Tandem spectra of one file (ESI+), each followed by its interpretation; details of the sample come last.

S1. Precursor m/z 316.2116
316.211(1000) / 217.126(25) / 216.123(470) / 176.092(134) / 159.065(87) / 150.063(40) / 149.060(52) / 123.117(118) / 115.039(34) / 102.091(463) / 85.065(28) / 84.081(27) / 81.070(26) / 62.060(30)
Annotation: C16H30NO5+; most likely C16H29NO5 as [M+H]+. No structure assigned. It comes off at 0.8 min.
Possible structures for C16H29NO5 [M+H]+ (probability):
- COC(=O)CCC(=O)OCCN1C(C)(C)CC(O)CC1(C)C 0.49
- C=C(CC(=O)OC)OOCCN1C(C)(C)CC(O)CC1(C)C 0.06
- COC(=O)CCC(=O)OCCN1C(C)(C)CCC(O)C1(C)C 0.03
- not listed 0.42
Peaks:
- 62.060 = C2H8NO+
- 81.070 = C6H9+
- 84.081 = C5H10N+
- 85.065 = C5H9O+
- 102.091 = C5H12NO+
- 115.039 = C5H7O3+
- 123.117 = C9H15+
- 149.060 = C9H9O2+
- 159.065 = C7H11O4+
- 176.092 = C7H14NO4+
- 216.123 = C10H18NO4+
- 316.211 = C16H30NO5+ (precursor)

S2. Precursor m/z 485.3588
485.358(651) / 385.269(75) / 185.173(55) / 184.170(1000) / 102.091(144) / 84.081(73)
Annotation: C26H49N2O6+; most likely C26H48N2O6 as [M+H]+. No structure assigned. It comes off at 0.6 min.
Possible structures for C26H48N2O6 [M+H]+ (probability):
- CC1(C)CC(OC(=O)CCC(=O)OC2CC(C)(C)N(CCO)C(C)(C)C2)CC(C)(C)N1CCO 0.49
- CCON1C(C)(C)CC(OC(=O)CCC(=O)OC2CC(C)(C)N(OCC)C(C)(C)C2)CC1(C)C 0.05
- not listed 0.46
Peaks:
- 84.081 = C5H10N+
- 102.091 = C5H12NO+
- 184.170 = C11H22NO+
- 385.269 = C20H37N2O5+
- 485.358 = C26H49N2O6+ (precursor)

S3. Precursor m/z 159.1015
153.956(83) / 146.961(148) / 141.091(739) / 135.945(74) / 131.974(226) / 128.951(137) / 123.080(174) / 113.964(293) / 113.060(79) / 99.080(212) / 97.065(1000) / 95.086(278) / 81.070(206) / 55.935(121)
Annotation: C8H15O3+; most likely C8H14O3 as [M+H]+. No structure assigned. It comes off at 0.8 min.
Peaks:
- 81.070 = C6H9+ (C2H6O3 lost)
- 95.086 = C7H11+ (CH2O2 + H2O lost)
- 97.065 = C6H9O+ (C2H6O2 lost)
- 99.080 = C6H11O+ (C2H4O2 lost)
- 113.060 = C6H9O2+ (C2H6O lost)
- 123.080 = C8H11O+ (2 H2O lost)
- 141.091 = C8H13O2+ (H2O lost)

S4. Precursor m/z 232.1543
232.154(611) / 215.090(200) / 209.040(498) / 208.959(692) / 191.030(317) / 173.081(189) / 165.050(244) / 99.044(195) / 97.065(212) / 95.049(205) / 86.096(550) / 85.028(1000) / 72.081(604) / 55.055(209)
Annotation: [M+H]+ of CAR 4:0, C11H21NO4 (rule-based lipid annotation). It comes off at 0.7 min.
Peaks:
- 55.055 = C4H7+
- 72.081 = C4H10N+
- 85.028 = C4H5O2+
- 86.096 = C5H12N+
- 95.049 = C6H7O+
- 97.065 = C6H9O+
- 99.044 = C5H7O2+
- 173.081 = C8H13O4+ (C3H9N lost)
- 232.154 = C11H22NO4+ (precursor)

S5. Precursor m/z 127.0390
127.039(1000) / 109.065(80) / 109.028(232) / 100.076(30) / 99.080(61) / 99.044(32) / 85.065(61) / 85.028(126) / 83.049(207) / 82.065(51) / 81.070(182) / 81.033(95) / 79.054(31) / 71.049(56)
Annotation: Composition C6H7O3+; not identified further. It comes off at 0.5 min.
Peaks:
- 71.049 = C4H7O+ (C2O2 lost)
- 81.033 = C5H5O+ (CH2O2 lost)
- 83.049 = C5H7O+ (CO2 lost)
- 85.028 = C4H5O2+ (C2H2O lost)
- 99.044 = C5H7O2+ (CO lost)
- 109.028 = C6H5O2+ (H2O lost)
- 127.039 = C6H7O3+ (precursor)

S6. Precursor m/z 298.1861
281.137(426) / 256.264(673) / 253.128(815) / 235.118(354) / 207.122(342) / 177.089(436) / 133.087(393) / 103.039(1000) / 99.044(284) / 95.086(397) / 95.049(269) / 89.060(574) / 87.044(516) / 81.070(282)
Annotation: C12H28NO7+; most likely C12H24O7 as [M+NH4]+. No structure assigned. It comes off at 0.7 min.
Peaks:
- 81.070 = C6H9+
- 87.044 = C4H7O2+
- 89.060 = C4H9O2+
- 95.049 = C6H7O+
- 95.086 = C7H11+
- 99.044 = C5H7O2+
- 103.039 = C4H7O3+
- 133.087 = C6H13O3+
- 207.122 = C9H19O5+ (C3H9NO2 lost)
- 235.118 = C10H19O6+ (C2H9NO lost)
- 253.128 = C10H21O7+ (C2H7N lost)

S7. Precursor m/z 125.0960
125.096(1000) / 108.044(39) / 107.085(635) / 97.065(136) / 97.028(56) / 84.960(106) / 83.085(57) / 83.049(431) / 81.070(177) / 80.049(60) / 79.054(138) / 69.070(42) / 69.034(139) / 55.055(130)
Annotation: Composition C8H13O+; not identified further. Possibly formed in the source. It comes off at 0.9 min.
Peaks:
- 55.055 = C4H7+ (C4H6O lost)
- 69.034 = C4H5O+ (C4H8 lost)
- 69.070 = C5H9+ (C3H4O lost)
- 79.054 = C6H7+ (C2H6O lost)
- 81.070 = C6H9+ (C2H4O lost)
- 83.049 = C5H7O+ (C3H6 lost)
- 83.085 = C6H11+ (C2H2O lost)
- 97.065 = C6H9O+ (C2H4 lost)
- 107.085 = C8H11+ (H2O lost)
- 125.096 = C8H13O+ (precursor)

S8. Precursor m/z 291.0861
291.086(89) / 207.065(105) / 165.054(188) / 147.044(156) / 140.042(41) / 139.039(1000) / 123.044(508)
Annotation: Neutral formula C15H14O6 ([M+H]+); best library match epicatechin, SMILES Oc1cc(O)c2c(c1)OC(c1ccc(O)c(O)c1)C(O)C2. Could also be 3`,4,4`,5,7-Pentahydroxyflavan (Oc1cc(O)c2c(c1)OC(c1ccc(O)c(O)c1)CC2O). (Phenylpropanoids and polyketides / Flavonoids). It comes off at 0.8 min.
Peaks:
- 123.044 = C7H7O2+
- 139.039 = C7H7O3+
- 147.044 = C9H7O2+
- 165.054 = C9H9O3+
- 207.065 = C11H11O4+ (C4H4O2 lost)
- 291.086 = C15H15O6+ (precursor)

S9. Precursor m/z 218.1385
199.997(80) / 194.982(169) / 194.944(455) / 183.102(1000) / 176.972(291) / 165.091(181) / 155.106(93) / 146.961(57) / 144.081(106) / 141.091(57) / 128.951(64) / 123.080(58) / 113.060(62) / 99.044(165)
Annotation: C10H20NO4+; most likely C10H16O4 as [M+NH4]+. No structure assigned. It comes off at 1.1 min.
Peaks:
- 99.044 = C5H7O2+
- 113.060 = C6H9O2+
- 123.080 = C8H11O+ (C2H9NO3 lost)
- 141.091 = C8H13O2+ (C2H7NO2 lost)
- 155.106 = C9H15O2+ (CH5NO2 lost)
- 165.091 = C10H13O2+ (2 H2O + NH3 lost)
- 183.102 = C10H15O3+ (H2O + NH3 lost)

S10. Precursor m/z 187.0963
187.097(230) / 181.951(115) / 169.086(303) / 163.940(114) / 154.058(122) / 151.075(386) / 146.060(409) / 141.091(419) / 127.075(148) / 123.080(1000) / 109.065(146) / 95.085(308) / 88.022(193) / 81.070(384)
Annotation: C9H15O4+; most likely C9H14O4 as [M+H]+. No structure assigned. It comes off at 1.0 min.
Peaks:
- 81.070 = C6H9+
- 95.085 = C7H11+ (C2H4O4 lost)
- 109.065 = C7H9O+ (C2H6O3 lost)
- 123.080 = C8H11O+ (CH2O2 + H2O lost)
- 127.075 = C7H11O2+ (C2H4O2 lost)
- 141.091 = C8H13O2+ (CH2O2 lost)
- 151.075 = C9H11O2+ (2 H2O lost)
- 169.086 = C9H13O3+ (H2O lost)
- 187.097 = C9H15O4+ (precursor)

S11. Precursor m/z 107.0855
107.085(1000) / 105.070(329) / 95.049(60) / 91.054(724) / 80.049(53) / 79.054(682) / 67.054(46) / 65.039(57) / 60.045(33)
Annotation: Composition C8H11+; not identified further. Possibly formed in the source. It comes off at 0.9 min.
Peaks:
- 65.039 = C5H5+ (C3H6 lost)
- 67.054 = C5H7+ (C3H4 lost)
- 79.054 = C6H7+ (C2H4 lost)
- 91.054 = C7H7+ (CH4 lost)
- 107.085 = C8H11+ (precursor)

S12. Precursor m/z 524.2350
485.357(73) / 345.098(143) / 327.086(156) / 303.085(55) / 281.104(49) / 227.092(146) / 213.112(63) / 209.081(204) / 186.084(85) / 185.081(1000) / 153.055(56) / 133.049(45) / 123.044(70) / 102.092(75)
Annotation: C22H38NO13+; most likely C22H34O13 as [M+NH4]+. No structure assigned. It comes off at 1.2 min.
Peaks:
- 123.044 = C7H7O2+
- 133.049 = C5H9O4+
- 153.055 = C8H9O3+
- 185.081 = C9H13O4+
- 209.081 = C11H13O4+
- 213.112 = C11H17O4+
- 227.092 = C11H15O5+

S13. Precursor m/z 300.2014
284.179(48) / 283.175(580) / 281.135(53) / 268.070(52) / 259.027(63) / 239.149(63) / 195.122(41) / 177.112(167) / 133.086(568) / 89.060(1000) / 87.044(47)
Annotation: Best structure, with high confidence: Hexaethylene glycol, OCCOCCOCCOCCOCCOCCO (C12H26O7, [M+NH4]+). Likely class: Organooxygen compounds. It comes off at 0.9 min.
Possible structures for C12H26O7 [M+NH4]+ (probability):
- Hexaethylene glycol, OCCOCCOCCOCCOCCOCCO 0.92
- not listed 0.08
Peaks:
- 87.044 = C4H7O2+
- 89.060 = C4H9O2+
- 133.086 = C6H13O3+
- 195.122 = C8H19O5+
- 239.149 = C10H23O6+ (C2H7NO lost)
- 283.175 = C12H27O7+ (NH3 lost)

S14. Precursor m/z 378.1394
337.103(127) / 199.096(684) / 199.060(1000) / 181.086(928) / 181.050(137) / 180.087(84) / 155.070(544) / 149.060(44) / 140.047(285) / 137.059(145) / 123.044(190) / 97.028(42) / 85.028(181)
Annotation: [M+NH4]+ of C15H20O10: Glucosyringic acid, COc1cc(C(=O)O)cc(OC)c1OC1OC(CO)C(O)C(O)C1O, or an isomer much like it. It comes off at 0.7 min.
Possible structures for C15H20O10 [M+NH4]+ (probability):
- Glucosyringic acid, COc1cc(C(=O)O)cc(OC)c1OC1OC(CO)C(O)C(O)C1O 0.35
- Benzoic acid + 1O, 2MeO, O-Hex, COc1cc(C(=O)OC2OC(CO)C(O)C(O)C2O)cc(OC)c1O 0.18
- not listed 0.47
Peaks:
- 85.028 = C4H5O2+
- 97.028 = C5H5O2+
- 123.044 = C7H7O2+
- 137.059 = C8H9O2+
- 140.047 = C7H8O3+•
- 149.060 = C9H9O2+
- 155.070 = C8H11O3+
- 180.087 = C6H14NO5+
- 181.050 = C9H9O4+
- 181.086 = C10H13O3+
- 199.060 = C9H11O5+
- 199.096 = C10H15O4+

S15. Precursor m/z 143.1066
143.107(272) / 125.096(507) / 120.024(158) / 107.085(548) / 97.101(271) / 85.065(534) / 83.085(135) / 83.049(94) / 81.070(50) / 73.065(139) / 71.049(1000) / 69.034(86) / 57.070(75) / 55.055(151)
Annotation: Composition C8H15O2+; not identified further. It comes off at 0.8 min.
Peaks:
- 55.055 = C4H7+ (C4H8O2 lost)
- 57.070 = C4H9+ (C4H6O2 lost)
- 69.034 = C4H5O+ (C4H10O lost)
- 71.049 = C4H7O+ (C4H8O lost)
- 73.065 = C4H9O+ (C4H6O lost)
- 81.070 = C6H9+ (C2H6O2 lost)
- 83.049 = C5H7O+ (C3H8O lost)
- 83.085 = C6H11+ (C2H4O2 lost)
- 85.065 = C5H9O+ (C3H6O lost)
- 97.101 = C7H13+ (CH2O2 lost)
- 107.085 = C8H11+ (2 H2O lost)
- 125.096 = C8H13O+ (H2O lost)
- 143.107 = C8H15O2+ (precursor)

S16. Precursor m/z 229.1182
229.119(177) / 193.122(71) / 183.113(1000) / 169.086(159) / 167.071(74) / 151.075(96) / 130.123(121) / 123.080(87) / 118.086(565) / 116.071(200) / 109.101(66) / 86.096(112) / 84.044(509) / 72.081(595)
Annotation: Composition C10H17N2O4+; not identified further. It comes off at 0.9 min.
Peaks:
- 72.081 = C4H10N+
- 84.044 = C4H6NO+
- 86.096 = C5H12N+
- 109.101 = C8H13+
- 116.071 = C5H10NO2+
- 118.086 = C5H12NO2+
- 123.080 = C8H11O+
- 130.123 = C7H16NO+ (C3HNO3 lost)
- 151.075 = C9H11O2+ (CH6N2O2 lost)
- 167.071 = C9H11O3+ (CH6N2O lost)
- 169.086 = C9H13O3+ (CH4N2O lost)
- 183.113 = C9H15N2O2+ (CH2O2 lost)
- 229.119 = C10H17N2O4+ (precursor)

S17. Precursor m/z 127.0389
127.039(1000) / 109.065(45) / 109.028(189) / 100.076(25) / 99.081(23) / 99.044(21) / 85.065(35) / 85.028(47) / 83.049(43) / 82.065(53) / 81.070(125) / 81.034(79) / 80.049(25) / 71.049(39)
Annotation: Composition C6H7O3+; not identified further. It comes off at 1.0 min.
Peaks:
- 71.049 = C4H7O+ (C2O2 lost)
- 81.034 = C5H5O+ (CH2O2 lost)
- 83.049 = C5H7O+ (CO2 lost)
- 85.028 = C4H5O2+ (C2H2O lost)
- 99.044 = C5H7O2+ (CO lost)
- 109.028 = C6H5O2+ (H2O lost)
- 127.039 = C6H7O3+ (precursor)

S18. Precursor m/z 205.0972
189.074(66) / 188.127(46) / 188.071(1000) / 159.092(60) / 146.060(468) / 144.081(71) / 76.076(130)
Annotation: Level 2: Tryptophan | C11H12N2O2 | [M+H]+ | NC(Cc1c[nH]c2ccccc12)C(=O)O Ambiguous: O=C(O)CNCc1c[nH]c2ccccc12 fits too. Compound class: Organoheterocyclic compounds > Indoles and derivatives. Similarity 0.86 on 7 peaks. It comes off at 0.6 min.
Peaks:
- 144.081 = C10H10N+ (CH3NO2 lost)
- 146.060 = C9H8NO+ (C2H5NO lost)
- 159.092 = C10H11N2+ (CH2O2 lost)
- 188.071 = C11H10NO2+ (NH3 lost)

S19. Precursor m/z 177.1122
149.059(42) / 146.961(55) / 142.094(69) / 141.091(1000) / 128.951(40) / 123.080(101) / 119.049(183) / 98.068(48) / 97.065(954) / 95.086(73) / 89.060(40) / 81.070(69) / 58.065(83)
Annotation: C8H17O4+; most likely C8H16O4 as [M+H]+. No structure assigned. It comes off at 0.5 min.
Possible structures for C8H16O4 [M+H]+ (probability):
- CC(O)C1(O)CCC(O)OC1C (in silico) 0.18
- 2,3-Dihydropyrenophorolic acid, CC(O)CCC(O)CCC(=O)O 0.04
- not listed 0.78
Peaks:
- 81.070 = C6H9+ (C2H8O4 lost)
- 89.060 = C4H9O2+ (C4H8O2 lost)
- 95.086 = C7H11+ (CH6O4 lost)
- 97.065 = C6H9O+ (C2H8O3 lost)
- 123.080 = C8H11O+ (3 H2O lost)
- 141.091 = C8H13O2+ (2 H2O lost)

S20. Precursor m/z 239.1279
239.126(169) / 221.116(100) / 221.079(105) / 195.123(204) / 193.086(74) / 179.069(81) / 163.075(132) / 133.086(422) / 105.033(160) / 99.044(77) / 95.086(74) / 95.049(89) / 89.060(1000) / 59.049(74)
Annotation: C13H19O4+; most likely C13H18O4 as [M+H]+. No structure assigned. It comes off at 1.0 min.
Peaks:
- 59.049 = C3H7O+
- 89.060 = C4H9O2+
- 95.049 = C6H7O+
- 95.086 = C7H11+
- 99.044 = C5H7O2+
- 105.033 = C7H5O+
- 133.086 = C6H13O3+
- 163.075 = C10H11O2+ (C3H8O2 lost)
- 193.086 = C11H13O3+ (C2H6O lost)
- 221.116 = C13H17O3+ (H2O lost)
- 239.126 = C13H19O4+ (precursor)

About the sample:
Source given for the study: built environment
Instrument: Q Exactive
Preparation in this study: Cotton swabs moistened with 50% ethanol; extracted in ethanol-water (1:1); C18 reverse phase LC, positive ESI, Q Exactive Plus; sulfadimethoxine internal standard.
Setting: office building
Extract: 50% ethanol
Surface location: stair_handrail
Material: metal surface swab
Method: C18 positive ESI Q Exactive Plus
Dataset: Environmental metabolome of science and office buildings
Keywords: built environment
Repository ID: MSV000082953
